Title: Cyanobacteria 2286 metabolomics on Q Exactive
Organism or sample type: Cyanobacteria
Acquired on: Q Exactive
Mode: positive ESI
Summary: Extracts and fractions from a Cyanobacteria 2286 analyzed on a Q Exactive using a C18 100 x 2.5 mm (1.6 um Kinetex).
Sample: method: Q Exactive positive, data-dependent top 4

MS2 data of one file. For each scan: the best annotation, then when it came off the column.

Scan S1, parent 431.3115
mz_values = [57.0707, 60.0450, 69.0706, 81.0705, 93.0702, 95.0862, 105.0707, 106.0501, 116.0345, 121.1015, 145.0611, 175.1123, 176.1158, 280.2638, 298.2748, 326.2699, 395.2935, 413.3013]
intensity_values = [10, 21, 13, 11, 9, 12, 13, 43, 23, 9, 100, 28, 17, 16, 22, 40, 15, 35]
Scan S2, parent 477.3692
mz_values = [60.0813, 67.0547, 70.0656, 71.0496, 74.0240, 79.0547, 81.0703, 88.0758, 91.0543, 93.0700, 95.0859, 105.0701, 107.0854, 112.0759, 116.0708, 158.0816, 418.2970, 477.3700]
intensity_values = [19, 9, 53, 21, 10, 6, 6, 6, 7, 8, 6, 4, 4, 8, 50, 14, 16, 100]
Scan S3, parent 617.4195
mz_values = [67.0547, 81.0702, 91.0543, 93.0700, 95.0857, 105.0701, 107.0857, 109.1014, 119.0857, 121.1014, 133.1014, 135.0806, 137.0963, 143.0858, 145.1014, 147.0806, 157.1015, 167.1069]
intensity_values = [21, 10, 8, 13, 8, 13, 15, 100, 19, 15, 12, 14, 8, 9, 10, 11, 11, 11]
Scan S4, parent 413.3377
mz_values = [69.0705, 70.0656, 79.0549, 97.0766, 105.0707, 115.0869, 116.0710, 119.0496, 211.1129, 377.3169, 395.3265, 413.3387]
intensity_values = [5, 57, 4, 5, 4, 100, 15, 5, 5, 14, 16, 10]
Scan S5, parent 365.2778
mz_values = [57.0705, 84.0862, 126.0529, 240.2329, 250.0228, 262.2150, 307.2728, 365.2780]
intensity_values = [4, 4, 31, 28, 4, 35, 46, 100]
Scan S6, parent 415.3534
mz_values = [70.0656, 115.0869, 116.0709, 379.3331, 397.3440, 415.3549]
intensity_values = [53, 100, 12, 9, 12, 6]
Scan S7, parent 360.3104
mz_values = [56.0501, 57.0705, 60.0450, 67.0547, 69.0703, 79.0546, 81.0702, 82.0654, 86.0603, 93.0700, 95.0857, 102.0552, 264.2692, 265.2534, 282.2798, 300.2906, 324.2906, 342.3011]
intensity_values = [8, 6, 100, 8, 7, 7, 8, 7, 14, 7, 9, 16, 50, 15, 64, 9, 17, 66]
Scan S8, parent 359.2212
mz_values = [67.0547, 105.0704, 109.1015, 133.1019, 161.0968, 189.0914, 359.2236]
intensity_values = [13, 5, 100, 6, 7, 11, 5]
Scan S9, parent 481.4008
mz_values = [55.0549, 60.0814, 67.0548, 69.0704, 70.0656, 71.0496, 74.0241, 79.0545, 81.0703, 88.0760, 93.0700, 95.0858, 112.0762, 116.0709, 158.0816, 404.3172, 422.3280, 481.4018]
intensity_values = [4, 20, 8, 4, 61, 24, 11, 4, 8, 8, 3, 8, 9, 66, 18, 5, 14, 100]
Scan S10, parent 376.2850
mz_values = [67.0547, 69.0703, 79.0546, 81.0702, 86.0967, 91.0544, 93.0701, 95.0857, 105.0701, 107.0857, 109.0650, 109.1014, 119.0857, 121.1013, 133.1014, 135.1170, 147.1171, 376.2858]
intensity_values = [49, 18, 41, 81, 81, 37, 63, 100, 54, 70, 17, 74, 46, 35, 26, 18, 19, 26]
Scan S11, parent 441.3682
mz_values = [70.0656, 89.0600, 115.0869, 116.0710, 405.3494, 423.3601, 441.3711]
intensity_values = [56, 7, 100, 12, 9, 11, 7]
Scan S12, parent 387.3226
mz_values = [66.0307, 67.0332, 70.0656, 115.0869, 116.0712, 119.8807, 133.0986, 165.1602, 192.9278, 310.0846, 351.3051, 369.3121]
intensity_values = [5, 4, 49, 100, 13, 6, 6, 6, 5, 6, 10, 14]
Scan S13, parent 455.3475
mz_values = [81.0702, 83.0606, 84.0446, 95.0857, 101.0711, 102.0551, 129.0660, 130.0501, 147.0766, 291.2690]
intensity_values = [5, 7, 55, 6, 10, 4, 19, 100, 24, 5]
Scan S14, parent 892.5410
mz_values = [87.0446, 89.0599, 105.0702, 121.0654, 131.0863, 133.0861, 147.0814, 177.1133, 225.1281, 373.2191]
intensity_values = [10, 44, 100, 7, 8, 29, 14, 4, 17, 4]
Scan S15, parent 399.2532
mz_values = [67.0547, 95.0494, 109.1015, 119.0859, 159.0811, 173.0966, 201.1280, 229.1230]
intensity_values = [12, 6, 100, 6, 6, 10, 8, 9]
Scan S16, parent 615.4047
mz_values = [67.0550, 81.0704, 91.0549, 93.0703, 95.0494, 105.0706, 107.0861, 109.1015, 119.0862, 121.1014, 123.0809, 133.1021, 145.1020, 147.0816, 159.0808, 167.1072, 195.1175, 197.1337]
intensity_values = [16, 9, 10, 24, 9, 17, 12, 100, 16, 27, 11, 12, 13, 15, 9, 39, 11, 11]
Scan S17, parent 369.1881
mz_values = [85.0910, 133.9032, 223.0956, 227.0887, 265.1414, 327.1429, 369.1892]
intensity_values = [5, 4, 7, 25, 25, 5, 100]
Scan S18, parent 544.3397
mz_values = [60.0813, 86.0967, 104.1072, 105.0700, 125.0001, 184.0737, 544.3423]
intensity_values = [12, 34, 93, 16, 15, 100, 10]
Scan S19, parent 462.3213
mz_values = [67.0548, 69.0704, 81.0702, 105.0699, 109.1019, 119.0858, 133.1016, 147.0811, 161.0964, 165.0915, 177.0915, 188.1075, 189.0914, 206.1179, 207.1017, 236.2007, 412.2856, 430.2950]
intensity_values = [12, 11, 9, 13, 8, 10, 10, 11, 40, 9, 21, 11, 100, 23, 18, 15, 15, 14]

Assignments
S1 (431.3115): C22H43N2O6+; most likely C22H42N2O6 as [M+H]+. No structure assigned. Class: Carboxylic acids and derivatives. RT 9.5 min.
Ranked candidates for C22H42N2O6 [M+H]+: N-3-hydroxy-13-methyl-hexadecanoyl glycyl-serine, CC(C)CCCCCCCCCCCC(O)CC(=O)NCC(=O)NC(CO)C(=O)O (0.30); CCCCCCCCCCCCCCC(O)CC(=O)NCC(=O)NC(CO)C(=O)O (in silico) (0.03); CCCC(C)CCCCCCCCCC(O)CC(=O)NCC(=O)NC(CO)C(=O)O (0.03); none of these (0.64)
S2 (477.3692): Composition C28H49N2O4+; not identified further. Class: Carboxylic acids and derivatives. (p = 0.99). RT 8.7 min.
S3 (617.4195): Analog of Fucoxanthin (CC(=O)OC1CC(C)(C)C(=C=CC(C)=CC=CC(C)=CC=CC=C(C)C=CC=C(C)C(=O)CC23OC2(C)CC(O)CC3(C)C)C(C)(O)C1); mass difference -42.0106, -C2H2O. (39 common, 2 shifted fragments) Formula C40H56O5, [M+H]+. Most simply an acetyl group removed, position undetermined. RT 9.6 min.
S4 (413.3377): Fragment formulas: 115.0869 C5H11N2O+, 70.0656 C4H8N+. Level 3: related to FA 16:1 amide of ornithine, with +C2H4O (+44.0262 Da). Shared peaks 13, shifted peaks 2. Likely C23H44N2O4, observed as [M+H]+. The link is tentative. RT 9.1 min.
S5 (365.2778): Fragment formulas: 307.2728 C17H36N2NaO+, 262.2150 C15H29NNaO+, 240.2329 C15H30NO+, 126.0529 C4H9NNaO2+. [M+Na]+ of C19H38N2O3: Lauramidopropyl betaine, CCCCCCCCCCCC(=O)NCCC[N+](C)(C)CC(=O)[O-], or an isomer much like it. Class: Carboxylic acids and derivatives. (p = 0.94). RT 6.8 min.
Ranked candidates for C19H38N2O3 [M+Na]+: Lauramidopropyl betaine, CCCCCCCCCCCC(=O)NCCC[N+](C)(C)CC(=O)[O-] (0.94); none of these (0.06)
S6 (415.3534): Main product ions: 397.3440 C23H45N2O3+, 116.0709 C5H10NO2+, 115.0869 C5H11N2O+, 70.0656 C4H8N+. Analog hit: 3-hydroxyhexadecanoyl ornithine | CCCCCCCCCCCCCC(O)CC(=O)NC(CCCN)C(=O)O | [M+H]+ | delta +28.0313 | +C2H4. (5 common, 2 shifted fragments) That gives C23H46N2O4 ([M+H]+). Treat the relationship as a lead only. RT 9.3 min.
S7 (360.3104): C20H41NO4, seen as [M+H]+: Cer 20:0;O3. RT 9.5 min.
S8 (359.2212): Fragment formulas: 109.1015 C8H13+, 67.0547 C5H7+. Composition C22H31O4+; not identified further. (p = 1.00). RT 6.0 min.
S9 (481.4008): Main product ions: 116.0709 C5H10NO2+, 70.0656 C4H8N+. Composition C28H53N2O4+; not identified further. (p = 0.95). RT 9.3 min.
S10 (376.2850): C23H38NO3+; most likely C23H37NO3 as [M+H]+. No structure assigned. Class: Carboxylic acids and derivatives. (p = 0.84). RT 9.6 min.
S11 (441.3682): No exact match. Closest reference: FA 17:1 amide of ornithine ([M+H]+ 383.3268), shifted by +58.0419 (+C3H6O). 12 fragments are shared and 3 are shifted. Likely C25H48N2O4, observed as [M+H]+. The scaffold is a hypothesis. RT 9.4 min.
S12 (387.3226): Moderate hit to 3-hydroxyhexadecanoyl ornithine, CCCCCCCCCCCCCC(O)CC(=O)NC(CCCN)C(=O)O; C21H42N2O4 as [M+H]+. The formula is firmer than the structure. Branching and double-bond position are not determined by this spectrum. RT 8.6 min.
S13 (455.3475): C25H47N2O5+; most likely C25H46N2O5 as [M+H]+. No structure assigned. Class: Carboxylic acids and derivatives. RT 9.7 min.
S14 (892.5410): C48H78NO14+; most likely C48H74O14 as [M+NH4]+. No structure assigned. Class: Benzene and substituted derivatives. RT 9.5 min.
Ranked candidates for C48H74O14 [M+NH4]+: CC(c1ccccc1)c1ccc(OCCOCCOCCOCCOCCOCCOCCOCCOCCOCCOCCOCCOCCO)c(C(C)c2ccccc2)c1 (0.30); none of these (0.70)
S15 (399.2532): Composition C25H35O4+; not identified further. Class: Prenol lipids. RT 9.1 min.
S16 (615.4047): C40H55O5+; most likely C40H54O5 as [M+H]+. No structure assigned. RT 9.4 min.
S17 (369.1881): C17H30NaO7+; most likely C17H30O7 as [M+Na]+. No structure assigned. RT 6.3 min.
S18 (544.3397): Fragments are those of a lysophosphatidylcholine. Mass fits LPC 20:4, C28H50NO7P, as [M+H]+. RT 9.5 min.
S19 (462.3213): Fragments: 206.1179 C12H16NO2+, 189.0914 C12H13O2+, 177.0915 C11H13O2+, 161.0964 C11H13O+. Composition C27H44NO5+; not identified further. (p = 0.99). RT 9.5 min.
